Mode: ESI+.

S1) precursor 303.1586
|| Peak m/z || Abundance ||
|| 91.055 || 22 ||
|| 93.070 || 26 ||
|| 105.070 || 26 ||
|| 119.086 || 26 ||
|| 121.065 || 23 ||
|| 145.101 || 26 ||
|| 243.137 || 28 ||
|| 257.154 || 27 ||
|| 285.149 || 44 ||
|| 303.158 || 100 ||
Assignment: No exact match. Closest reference: adrenosterone, CC12CC(=O)C3C(CCC4=CC(=O)CCC43C)C1CCC2=O ([M+H]+ 301.1798), shifted by +1.9793 (+O -CH2). Formula C18H22O4, [M+H]+. The link is tentative. RT = 7.3 min.
Annotated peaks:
- 91.055: C7H7+
- 93.070: C7H9+
- 105.070: C8H9+
- 119.086: C9H11+
- 121.065: C8H9O+
- 257.154: C17H21O2+ (CH2O2 lost)
- 285.149: C18H21O3+ (H2O lost)
- 303.158: precursor

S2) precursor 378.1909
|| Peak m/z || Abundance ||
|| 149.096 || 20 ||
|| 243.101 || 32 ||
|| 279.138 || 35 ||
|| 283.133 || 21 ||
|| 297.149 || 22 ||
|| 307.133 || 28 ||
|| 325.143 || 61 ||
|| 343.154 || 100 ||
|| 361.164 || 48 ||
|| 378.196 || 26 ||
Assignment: Ion C20H28NO6+, likely [M+NH4]+ of C20H24O6; structure open. RT = 7.4 min.
Annotated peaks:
- 149.096: C10H13O+
- 243.101: C15H15O3+
- 279.138: C19H19O2+ (CH9NO4 lost)
- 283.133: C18H19O3+ (C2H9NO3 lost)
- 297.149: C19H21O3+ (CH7NO3 lost)
- 307.133: C20H19O3+ (H9NO3 lost)
- 325.143: C20H21O4+ (2 H2O + NH3 lost)
- 343.154: C20H23O5+ (H2O + NH3 lost)
- 361.164: C20H25O6+ (NH3 lost)

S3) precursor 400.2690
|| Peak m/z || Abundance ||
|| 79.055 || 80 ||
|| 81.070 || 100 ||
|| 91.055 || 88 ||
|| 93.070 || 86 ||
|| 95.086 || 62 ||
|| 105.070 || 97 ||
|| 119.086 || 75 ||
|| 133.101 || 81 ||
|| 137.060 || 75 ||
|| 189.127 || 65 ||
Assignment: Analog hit: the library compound | CC1CCC2(C)C(CC(O)C(O)C23CO3)C1(C)CCC1=CC(=O)OC1O | [M+NH4]+ | delta +16.0313 | +CH4. Formula C21H34O6, [M+NH4]+. Treat the relationship as a lead only. RT = 7.9 min.
Annotated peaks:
- 79.055: C6H7+
- 81.070: C6H9+
- 91.055: C7H7+
- 93.070: C7H9+
- 95.086: C7H11+
- 105.070: C8H9+
- 119.086: C9H11+
- 189.127: C13H17O+

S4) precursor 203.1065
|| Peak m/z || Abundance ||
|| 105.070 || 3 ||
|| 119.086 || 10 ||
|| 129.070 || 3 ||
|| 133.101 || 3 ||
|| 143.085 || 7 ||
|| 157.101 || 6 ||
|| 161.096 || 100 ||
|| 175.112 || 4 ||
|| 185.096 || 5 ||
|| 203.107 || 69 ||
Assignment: The ion is C13H15O2+. RT = 7.9 min.
Annotated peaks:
- 119.086: C9H11+ (C4H4O2 lost)
- 143.085: C11H11+ (C2H4O2 lost)
- 157.101: C12H13+ (CH2O2 lost)
- 161.096: C11H13O+ (C2H2O lost)
- 185.096: C13H13O+ (H2O lost)
- 203.107: precursor

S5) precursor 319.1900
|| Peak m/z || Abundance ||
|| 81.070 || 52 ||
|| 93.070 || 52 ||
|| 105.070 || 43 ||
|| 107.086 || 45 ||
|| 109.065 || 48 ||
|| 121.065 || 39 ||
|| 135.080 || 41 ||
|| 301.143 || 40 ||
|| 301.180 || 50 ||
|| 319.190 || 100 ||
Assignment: Level 3: related to the [M+H-H2O]+ ion of FA 18:4+1O, CCC=CCC1C(=O)C=CC1CCCCCCCC(=O)O, with +CO2 (+43.9898 Da). That gives C19H27O4+. The formula is firmer than the structure. RT = 8.1 min.
Annotated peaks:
- 81.070: C6H9+
- 93.070: C7H9+
- 105.070: C8H9+
- 107.086: C8H11+
- 109.065: C7H9O+
- 121.065: C8H9O+
- 135.080: C9H11O+
- 301.180: C19H25O3+ (H2O lost)
- 319.190: precursor

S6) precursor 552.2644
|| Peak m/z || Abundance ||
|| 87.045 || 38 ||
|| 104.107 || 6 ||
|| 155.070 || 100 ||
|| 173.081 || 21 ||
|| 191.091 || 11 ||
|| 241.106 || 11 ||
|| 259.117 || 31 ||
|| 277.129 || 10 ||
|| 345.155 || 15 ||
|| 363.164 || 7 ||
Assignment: The ion is C24H42NO13+. Likely class: Carboxylic acids and derivatives. RT = 8.1 min.
Annotated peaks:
- 87.045: C4H7O2+
- 155.070: C8H11O3+
- 173.081: C8H13O4+
- 191.091: C8H15O5+
- 241.106: C12H17O5+
- 259.117: C12H19O6+
- 277.129: C12H21O7+
- 345.155: C16H25O8+
- 363.164: C16H27O9+

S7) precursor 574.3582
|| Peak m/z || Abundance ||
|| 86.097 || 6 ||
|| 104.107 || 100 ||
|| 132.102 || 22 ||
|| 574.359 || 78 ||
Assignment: Formula only (level 4): C29H51NO10, [M+H]+. RT = 8.1 min.
Annotated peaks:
- 86.097: C5H12N+
- 104.107: C5H14NO+
- 132.102: C6H14NO2+
- 574.359: precursor

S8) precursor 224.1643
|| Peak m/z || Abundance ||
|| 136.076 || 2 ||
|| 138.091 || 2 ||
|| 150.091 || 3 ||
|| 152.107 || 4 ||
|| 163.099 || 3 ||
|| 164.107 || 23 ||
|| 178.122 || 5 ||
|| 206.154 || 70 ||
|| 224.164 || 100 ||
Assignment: Ion C13H22NO2+, likely [M+H]+ of C13H21NO2; structure open. RT = 8.1 min.
Annotated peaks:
- 150.091: C9H12NO+ (C4H10O lost)
- 152.107: C9H14NO+ (C4H8O lost)
- 164.107: C10H14NO+ (C3H8O lost)
- 206.154: C13H20NO+ (H2O lost)
- 224.164: precursor

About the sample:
Source given for the study: environmental samples
Instrument: Q Exactive
Study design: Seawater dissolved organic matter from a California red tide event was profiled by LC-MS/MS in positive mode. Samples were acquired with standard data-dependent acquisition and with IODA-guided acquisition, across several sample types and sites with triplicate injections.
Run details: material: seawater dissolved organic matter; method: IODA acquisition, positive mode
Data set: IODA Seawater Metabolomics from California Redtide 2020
Tags: DOM, Redtide, California, IODA, DDA, LC-MS/MS
Accession: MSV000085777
